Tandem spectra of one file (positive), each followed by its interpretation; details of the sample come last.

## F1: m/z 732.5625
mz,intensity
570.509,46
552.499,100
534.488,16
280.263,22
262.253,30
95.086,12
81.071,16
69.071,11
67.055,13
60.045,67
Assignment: C40H78NO10+; most likely C40H77NO10 as [M+H]+. No structure assigned. (p = 0.97). Energy setting: 27.5.
Assigned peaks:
  60.045: C2H6NO+
  67.055: C5H7+
  69.071: C5H9+
  81.071: C6H9+
  95.086: C7H11+
  262.253: C18H32N+
  280.263: C18H34NO+
  534.488: C34H64NO3+
  552.499: C34H66NO4+
  570.509: C34H68NO5+

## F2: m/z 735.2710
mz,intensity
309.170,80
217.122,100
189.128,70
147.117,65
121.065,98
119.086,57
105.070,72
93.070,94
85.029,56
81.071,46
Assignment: Best formula C32H46O19 as [M+H]+; not identified further. Energy setting: 27.5.
Assigned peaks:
  81.071: C6H9+
  85.029: C4H5O2+
  93.070: C7H9+
  105.070: C8H9+
  119.086: C9H11+
  121.065: C8H9O+
  147.117: C11H15+
  189.128: C13H17O+
  217.122: C14H17O2+
  309.170: C17H25O5+

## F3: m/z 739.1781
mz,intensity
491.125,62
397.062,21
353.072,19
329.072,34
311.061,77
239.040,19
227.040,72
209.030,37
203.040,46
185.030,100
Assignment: Formula C25H38O25 ([M+H]+), rings plus double bonds: 7. No structure assigned. Energy setting: 27.5.
Assigned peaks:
  185.030: C4H9O8+
  203.040: C4H11O9+
  209.030: C6H9O8+
  227.040: C6H11O9+
  239.040: C7H11O9+
  311.061: C10H15O11+
  329.072: C10H17O12+
  353.072: C12H17O12+
  397.062: C13H17O14+
  491.125: C16H27O17+

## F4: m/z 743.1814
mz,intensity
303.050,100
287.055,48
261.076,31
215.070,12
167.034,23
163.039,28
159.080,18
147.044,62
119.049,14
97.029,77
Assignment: Composition C35H35O18+; not identified further. (p = 1.00). Energy setting: 27.5.
Assigned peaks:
  97.029: C5H5O2+
  119.049: C8H7O+
  147.044: C9H7O2+
  159.080: C11H11O+
  163.039: C9H7O3+
  167.034: C8H7O4+
  215.070: C13H11O3+
  261.076: C14H13O5+
  287.055: C15H11O6+
  303.050: C15H11O7+

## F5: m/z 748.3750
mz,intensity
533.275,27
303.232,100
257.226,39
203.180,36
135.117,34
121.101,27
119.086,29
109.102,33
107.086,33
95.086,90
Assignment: C35H58NO16+; most likely C35H54O16 as [M+NH4]+. No structure assigned. (p = 0.99). Energy setting: 27.5.
Assigned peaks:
  95.086: C7H11+
  107.086: C8H11+
  109.102: C8H13+
  119.086: C9H11+
  121.101: C9H13+
  135.117: C10H15+
  203.180: C15H23+
  257.226: C19H29+
  303.232: C20H31O2+

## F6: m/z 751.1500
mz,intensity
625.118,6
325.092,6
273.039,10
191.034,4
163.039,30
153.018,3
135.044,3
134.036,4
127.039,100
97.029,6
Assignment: Composition C36H31O18+; not identified further. (p = 0.92). Energy setting: 27.5.
Assigned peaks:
  97.029: C5H5O2+
  127.039: C6H7O3+
  163.039: C9H7O3+
  273.039: C14H9O6+
  325.092: C15H17O8+
  625.118: C30H25O15+

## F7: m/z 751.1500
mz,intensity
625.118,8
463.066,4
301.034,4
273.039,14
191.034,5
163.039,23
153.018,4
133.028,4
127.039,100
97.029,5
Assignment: Composition C36H31O18+; not identified further. (p = 0.92). Energy setting: 27.5.
Assigned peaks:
  97.029: C5H5O2+
  127.039: C6H7O3+
  133.028: C8H5O2+
  163.039: C9H7O3+
  191.034: C10H7O4+
  273.039: C14H9O6+
  301.034: C15H9O7+
  625.118: C30H25O15+

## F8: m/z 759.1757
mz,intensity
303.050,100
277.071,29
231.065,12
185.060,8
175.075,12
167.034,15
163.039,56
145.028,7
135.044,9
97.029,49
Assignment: Composition C35H35O19+; not identified further. (p = 0.99). Energy setting: 27.5.
Assigned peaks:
  97.029: C5H5O2+
  135.044: C8H7O2+
  145.028: C9H5O2+
  163.039: C9H7O3+
  167.034: C8H7O4+
  175.075: C11H11O2+
  185.060: C12H9O2+
  231.065: C13H11O4+
  277.071: C14H13O6+
  303.050: C15H11O7+

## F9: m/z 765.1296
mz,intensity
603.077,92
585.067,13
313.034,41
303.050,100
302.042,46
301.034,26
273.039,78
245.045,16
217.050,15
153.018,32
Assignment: C36H29O19+; most likely C36H28O19 as [M+H]+. No structure assigned. Likely class: Flavonoids. (p = 0.94). Energy setting: 27.5.
Ranked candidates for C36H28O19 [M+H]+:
  O=C1c2c(O)cc(O)cc2OC2(c3ccc(OC4OC(CO)C(O)C(O)C4O)c(O)c3)Oc3ccc(-c4oc5cc(O)cc(O)c5c(=O)c4O)cc3OC12O (0.06)
  O=C1c2c(O)cc(O)cc2OC2(c3ccc(O)c(O)c3)OC12c1c(O)cc(O)c2c(=O)c(O)c(-c3ccc(OC4OC(CO)C(O)C(O)C4O)c(O)c3)oc12 (0.05)
  O=C1c2c(O)cc(O)cc2OC2(c3ccc(O)c(O)c3)Oc3ccc(-c4oc5cc(O)cc(O)c5c(=O)c4OC4OC(CO)C(O)C(O)C4O)cc3OC12O (in silico) (0.03)
  something else (0.86)
Assigned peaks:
  153.018: C7H5O4+
  217.050: C12H9O4+
  245.045: C13H9O5+
  273.039: C14H9O6+
  301.034: C15H9O7+
  302.042: C15H10O7+•
  303.050: C15H11O7+
  313.034: C16H9O7+
  585.067: C30H17O13+
  603.077: C30H19O14+

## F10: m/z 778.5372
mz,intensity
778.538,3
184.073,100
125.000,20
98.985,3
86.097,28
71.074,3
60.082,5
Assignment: phosphatidylcholine; PC 36:6; C44H76NO8P; [M+H]+. Sum composition; the individual chains are not resolved. Energy setting: 27.5.
Assigned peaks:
  60.082: C3H10N+
  86.097: C5H12N+
  125.000: C2H6O4P+
  184.073: C5H15NO4P+
  778.538: precursor

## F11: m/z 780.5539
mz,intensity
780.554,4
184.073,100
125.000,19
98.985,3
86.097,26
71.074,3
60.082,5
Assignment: Level 3: PC 36:5 | C44H78NO8P | [M+H]+. Energy setting: 27.5.
Assigned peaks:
  60.082: C3H10N+
  86.097: C5H12N+
  125.000: C2H6O4P+
  184.073: C5H15NO4P+
  780.554: precursor

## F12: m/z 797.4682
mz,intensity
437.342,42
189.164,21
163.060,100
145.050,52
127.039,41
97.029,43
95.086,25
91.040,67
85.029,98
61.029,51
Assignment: Composition C42H69O14+; not identified further. Likely class: Prenol lipids. (p = 1.00). Energy setting: 27.5.
Assigned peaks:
  61.029: C2H5O2+
  85.029: C4H5O2+
  91.040: C3H7O3+
  95.086: C7H11+
  97.029: C5H5O2+
  127.039: C6H7O3+
  145.050: C6H9O4+
  163.060: C6H11O5+
  189.164: C14H21+
  437.342: C30H45O2+

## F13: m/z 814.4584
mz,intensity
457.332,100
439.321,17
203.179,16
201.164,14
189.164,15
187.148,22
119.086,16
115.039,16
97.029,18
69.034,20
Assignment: C41H68NO15+; most likely C41H64O15 as [M+NH4]+. No structure assigned. (p = 0.99). Energy setting: 27.5.
Assigned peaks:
  69.034: C4H5O+
  97.029: C5H5O2+
  115.039: C5H7O3+
  119.086: C9H11+
  187.148: C14H19+
  189.164: C14H21+
  201.164: C15H21+
  203.179: C15H23+
  439.321: C29H43O3+
  457.332: C29H45O4+

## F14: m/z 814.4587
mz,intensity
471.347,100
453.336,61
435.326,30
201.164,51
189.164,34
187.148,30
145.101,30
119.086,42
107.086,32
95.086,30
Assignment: C41H68NO15+; most likely C41H64O15 as [M+NH4]+. No structure assigned. (p = 1.00). Energy setting: 27.5.
Assigned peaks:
  95.086: C7H11+
  107.086: C8H11+
  119.086: C9H11+
  145.101: C11H13+
  187.148: C14H19+
  189.164: C14H21+
  201.164: C15H21+
  435.326: C30H43O2+
  453.336: C30H45O3+
  471.347: C30H47O4+

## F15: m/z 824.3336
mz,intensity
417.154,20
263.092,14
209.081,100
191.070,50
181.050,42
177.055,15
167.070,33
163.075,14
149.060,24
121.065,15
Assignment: C39H54NO18+; most likely C39H50O18 as [M+NH4]+. No structure assigned. (p = 0.94). Energy setting: 27.5.
Ranked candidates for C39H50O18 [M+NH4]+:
  COc1cc(C2OCC3C(c4cc(OC)c(OC(CO)C(O)c5cc(OC)c(OC6OC(CO)C(O)C(O)C6O)c(OC)c5)c(OC)c4)OCC23)cc(OC)c1O (0.09)
  COc1cc(C(O)C(CO)Oc2c(OC)cc(C3OCC4C(c5cc(OC)c(OC6OC(CO)C(O)C(O)C6O)c(OC)c5)OCC34)cc2OC)cc(OC)c1O (0.07)
  something else (0.84)
Assigned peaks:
  121.065: C8H9O+
  149.060: C9H9O2+
  163.075: C10H11O2+
  167.070: C9H11O3+
  177.055: C10H9O3+
  181.050: C9H9O4+
  191.070: C11H11O3+
  209.081: C11H13O4+
  263.092: C14H15O5+
  417.154: C22H25O8+

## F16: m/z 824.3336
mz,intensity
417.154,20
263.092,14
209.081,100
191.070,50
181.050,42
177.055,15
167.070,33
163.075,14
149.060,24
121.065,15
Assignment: C39H54NO18+; most likely C39H50O18 as [M+NH4]+. No structure assigned. Likely class: Lignan glycosides. (p = 0.99). Energy setting: 27.5.
Assigned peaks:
  121.065: C8H9O+
  149.060: C9H9O2+
  163.075: C10H11O2+
  167.070: C9H11O3+
  177.055: C10H9O3+
  181.050: C9H9O4+
  191.070: C11H11O3+
  209.081: C11H13O4+
  263.092: C14H15O5+
  417.154: C22H25O8+

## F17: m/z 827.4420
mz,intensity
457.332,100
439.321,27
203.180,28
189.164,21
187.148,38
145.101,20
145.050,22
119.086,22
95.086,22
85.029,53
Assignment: C42H67O16+; most likely C42H66O16 as [M+H]+. No structure assigned. (p = 0.98). Energy setting: 27.5.
Ranked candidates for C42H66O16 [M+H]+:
  3-Glu-28-Glu Medicagenic acid (NMR), CC1(C)CCC2(C(=O)OC3OC(CO)C(O)C(O)C3O)CCC3(C)C(=CCC4C5(C)CC(O)C(OC6OC(CO)C(O)C(O)C6O)C(C)(C(=O)O)C5CCC43C)C2C1 (0.22)
  CC1CCC2(C(=O)OC3OC(COC4OC(CO)C(O)C(O)C4O)C(O)C(O)C3O)CCC3(C)C(=CCC4C5(C)CCC(O)C(C)(C(=O)O)C5CCC43C)C2C1(C)O (0.04)
  something else (0.74)
Assigned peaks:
  85.029: C4H5O2+
  95.086: C7H11+
  119.086: C9H11+
  145.050: C6H9O4+
  145.101: C11H13+
  187.148: C14H19+
  189.164: C14H21+
  203.180: C15H23+
  439.321: C29H43O3+
  457.332: C29H45O4+

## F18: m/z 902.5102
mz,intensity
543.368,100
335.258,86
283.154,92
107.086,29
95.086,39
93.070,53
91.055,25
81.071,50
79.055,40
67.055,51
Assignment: C45H76NO17+; most likely C45H72O17 as [M+NH4]+. No structure assigned. (p = 0.94). Energy setting: 27.5.
Assigned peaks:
  67.055: C5H7+
  79.055: C6H7+
  81.071: C6H9+
  91.055: C7H7+
  93.070: C7H9+
  95.086: C7H11+
  107.086: C8H11+
  283.154: C15H23O5+
  335.258: C21H35O3+
  543.368: C33H51O6+

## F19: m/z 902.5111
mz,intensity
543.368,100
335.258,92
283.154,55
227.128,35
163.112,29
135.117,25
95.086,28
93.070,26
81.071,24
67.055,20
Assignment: C45H76NO17+; most likely C45H72O17 as [M+NH4]+. No structure assigned. (p = 0.93). Energy setting: 27.5.
Assigned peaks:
  67.055: C5H7+
  81.071: C6H9+
  93.070: C7H9+
  95.086: C7H11+
  135.117: C10H15+
  163.112: C11H15O+
  227.128: C12H19O4+
  283.154: C15H23O5+
  335.258: C21H35O3+
  543.368: C33H51O6+

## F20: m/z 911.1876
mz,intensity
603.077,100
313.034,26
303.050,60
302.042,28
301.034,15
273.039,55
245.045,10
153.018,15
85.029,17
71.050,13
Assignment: C42H39O23+; most likely C42H38O23 as [M+H]+. No structure assigned. (p = 0.91). Energy setting: 27.5.
Ranked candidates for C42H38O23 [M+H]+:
  CC1OC(OCC2OC(Oc3c(-c4ccc(O)c(O)c4)oc4c(C56OC5(c5ccc(O)c(O)c5)Oc5cc(O)cc(O)c5C6=O)c(O)cc(O)c4c3=O)C(O)C(O)C2O)C(O)C(O)C1O (in silico) (0.16)
  something else (0.84)
Assigned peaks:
  71.050: C4H7O+
  85.029: C4H5O2+
  153.018: C7H5O4+
  245.045: C13H9O5+
  273.039: C14H9O6+
  301.034: C15H9O7+
  302.042: C15H10O7+•
  303.050: C15H11O7+
  313.034: C16H9O7+
  603.077: C30H19O14+

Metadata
Source given for the study: Solidago canadensis
Mass spectrometer: Q Exactive
Data set: Reference metabolome of Solidago canadensis, several tissues, redundant spectra removed
